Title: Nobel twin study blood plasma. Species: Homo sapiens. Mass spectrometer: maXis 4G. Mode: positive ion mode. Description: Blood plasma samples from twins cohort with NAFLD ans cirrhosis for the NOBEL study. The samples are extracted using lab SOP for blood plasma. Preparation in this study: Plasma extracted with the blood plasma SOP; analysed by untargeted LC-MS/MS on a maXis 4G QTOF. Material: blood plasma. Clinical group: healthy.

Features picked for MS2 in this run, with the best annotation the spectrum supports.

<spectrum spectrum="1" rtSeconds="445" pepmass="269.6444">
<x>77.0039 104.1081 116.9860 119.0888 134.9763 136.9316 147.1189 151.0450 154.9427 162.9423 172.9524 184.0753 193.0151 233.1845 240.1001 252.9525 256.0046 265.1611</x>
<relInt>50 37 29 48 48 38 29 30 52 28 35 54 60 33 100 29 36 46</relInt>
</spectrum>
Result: Not annotated.

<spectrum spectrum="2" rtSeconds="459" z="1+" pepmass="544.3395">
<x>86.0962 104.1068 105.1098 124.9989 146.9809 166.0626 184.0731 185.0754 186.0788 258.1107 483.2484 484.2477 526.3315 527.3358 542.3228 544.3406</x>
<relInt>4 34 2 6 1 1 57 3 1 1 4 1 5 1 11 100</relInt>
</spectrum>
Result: lysophosphatidylcholine; LPC 20:4; C28H50NO7P; [M+H]+.
Fragment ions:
  544.3406 C28H51NO7P+ precursor
  124.9989 C2H6O4P+
  104.1068 C5H14NO+
  86.0962 C5H12N+

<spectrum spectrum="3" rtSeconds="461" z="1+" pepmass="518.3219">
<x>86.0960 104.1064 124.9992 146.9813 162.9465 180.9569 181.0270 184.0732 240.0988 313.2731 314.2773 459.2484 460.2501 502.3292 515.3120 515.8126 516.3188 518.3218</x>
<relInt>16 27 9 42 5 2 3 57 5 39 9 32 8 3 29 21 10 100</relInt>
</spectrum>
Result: Ion formula C24H50NNaO7P+; adduct and structure open. Confidence 1.00.
Fragment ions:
  459.2484 C21H41NaO7P+
  313.2731 C19H37O3+
  146.9813 C2H5NaO4P+
  104.1064 C5H14NO+
  86.0960 C5H12N+

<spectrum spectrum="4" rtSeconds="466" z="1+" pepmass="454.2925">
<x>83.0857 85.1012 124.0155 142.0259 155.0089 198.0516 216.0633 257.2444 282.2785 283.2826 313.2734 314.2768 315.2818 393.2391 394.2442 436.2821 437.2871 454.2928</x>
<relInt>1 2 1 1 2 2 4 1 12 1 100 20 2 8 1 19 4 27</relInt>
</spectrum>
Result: lysophosphatidylethanolamine; LPE 16:0; C21H44NO7P; [M+H]+.
Fragment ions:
  454.2928 C21H45NO7P+ precursor
  436.2821 C21H43NO6P+
  393.2391 C19H38O6P+
  313.2734 C19H37O3+
  282.2785 C18H36NO+
  216.0633 C5H15NO6P+

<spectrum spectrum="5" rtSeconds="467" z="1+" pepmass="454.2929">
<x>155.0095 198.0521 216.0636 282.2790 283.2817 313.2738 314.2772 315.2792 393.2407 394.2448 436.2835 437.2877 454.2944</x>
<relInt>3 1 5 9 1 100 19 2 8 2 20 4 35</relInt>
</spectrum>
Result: Fragments are those of a lysophosphatidylethanolamine. Mass fits LPE 16:0, C21H44NO7P, as [M+H]+.
Fragment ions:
  454.2944 C21H45NO7P+ precursor
  313.2738 C19H37O3+
  282.2790 C18H36NO+
  216.0636 C5H15NO6P+

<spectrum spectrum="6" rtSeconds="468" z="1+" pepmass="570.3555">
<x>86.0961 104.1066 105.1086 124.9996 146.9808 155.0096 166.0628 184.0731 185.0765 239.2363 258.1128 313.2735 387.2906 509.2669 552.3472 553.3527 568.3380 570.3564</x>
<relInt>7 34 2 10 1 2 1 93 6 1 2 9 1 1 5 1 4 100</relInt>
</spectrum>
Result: LPC 22:5, C30H52NO7P, [M+H]+; lysophosphatidylcholine by its class-specific fragments.
Fragment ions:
  570.3564 C30H53NO7P+ precursor
  313.2735 C19H37O3+
  124.9996 C2H6O4P+
  104.1066 C5H14NO+
  86.0961 C5H12N+

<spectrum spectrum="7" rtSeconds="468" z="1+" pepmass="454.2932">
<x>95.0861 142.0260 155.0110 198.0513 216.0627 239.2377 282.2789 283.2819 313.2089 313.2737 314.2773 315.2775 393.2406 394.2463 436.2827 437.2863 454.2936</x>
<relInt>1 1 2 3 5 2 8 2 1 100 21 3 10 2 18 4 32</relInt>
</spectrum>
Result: lysophosphatidylethanolamine; LPE 16:0; C21H44NO7P; [M+H]+.
Fragment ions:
  454.2936 C21H45NO7P+ precursor
  313.2737 C19H37O3+
  282.2789 C18H36NO+
  216.0627 C5H15NO6P+

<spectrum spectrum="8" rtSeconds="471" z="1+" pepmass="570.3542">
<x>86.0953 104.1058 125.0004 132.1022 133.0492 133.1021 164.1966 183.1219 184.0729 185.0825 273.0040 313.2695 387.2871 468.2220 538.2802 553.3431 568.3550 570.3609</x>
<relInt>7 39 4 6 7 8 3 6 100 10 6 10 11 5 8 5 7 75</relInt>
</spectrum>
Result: lysophosphatidylcholine; LPC 22:5; C30H52NO7P; [M+H]+.
Fragment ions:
  387.2871 C25H39O3+
  185.0825 C12H11NO+•
  133.0492 C5H9O4+
  132.1022 C6H14NO2+
  104.1058 C5H14NO+
  86.0953 C5H12N+
